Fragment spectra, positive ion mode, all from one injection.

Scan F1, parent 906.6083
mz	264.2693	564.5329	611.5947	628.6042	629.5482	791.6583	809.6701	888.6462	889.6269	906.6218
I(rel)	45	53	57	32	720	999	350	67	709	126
phosphatidylinositol; PI 38:3; C47H85O13P; [M+NH4]+. Eluted at 6.3 min.
Fragment ions: m/z 629.5482 C41H73O4+; m/z 611.5947 C39H79O4+; m/z 564.5329 C36H70NO3+; m/z 264.2693 C18H34N+

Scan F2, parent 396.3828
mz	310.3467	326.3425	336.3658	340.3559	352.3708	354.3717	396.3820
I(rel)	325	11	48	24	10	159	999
Composition C25H50NO2+; not identified further. (p = 0.96). Eluted at 6.5 min.
Fragment ions: m/z 396.3820 C25H50NO2+ (precursor); m/z 354.3717 C23H48NO+ loss of C2H2O; m/z 340.3559 C22H46NO+ loss of C3H4O; m/z 310.3467 C21H44N+ loss of C4H6O2

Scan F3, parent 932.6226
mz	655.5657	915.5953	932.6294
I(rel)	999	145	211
C49H91NO13P+; most likely C49H87O13P as [M+NH4]+. No structure assigned. Likely class: Glycerophospholipids. (p = 1.00). Eluted at 6.3 min.
Fragment ions: m/z 932.6294 C49H91NO13P+ (precursor); m/z 915.5953 C49H88O13P+ loss of NH3; m/z 655.5657 C43H75O4+

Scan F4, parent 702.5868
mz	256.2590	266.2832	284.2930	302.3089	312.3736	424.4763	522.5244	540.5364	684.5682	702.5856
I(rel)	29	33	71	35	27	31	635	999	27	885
Level 3: C40H79NO8 | [M+H]+ | HexCer 34:0;O2 or isomer. (hexosylceramide). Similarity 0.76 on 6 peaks. Eluted at 6.4 min.
Fragment ions: m/z 702.5856 C40H80NO8+ (precursor); m/z 540.5364 C34H70NO3+; m/z 522.5244 C34H68NO2+; m/z 284.2930 C18H38NO+; m/z 266.2832 C18H36N+

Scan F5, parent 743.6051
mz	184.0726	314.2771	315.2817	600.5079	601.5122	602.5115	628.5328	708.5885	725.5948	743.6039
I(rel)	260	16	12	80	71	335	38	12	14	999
[M+H]+ of SM 37:2;O2, C42H83N2O6P (rule-based lipid annotation). Only the total of carbons and double bonds is known. Eluted at 6.4 min.
Fragment ions: m/z 743.6039 C42H84N2O6P+ (precursor); m/z 725.5948 C42H82N2O5P+ loss of H2O; m/z 184.0726 C5H15NO4P+

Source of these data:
Source: Mus musculus
Strain: C57BL/6
Material: dorsal root ganglia
Time: 24 weeks of age
Treatment: control diet
Title: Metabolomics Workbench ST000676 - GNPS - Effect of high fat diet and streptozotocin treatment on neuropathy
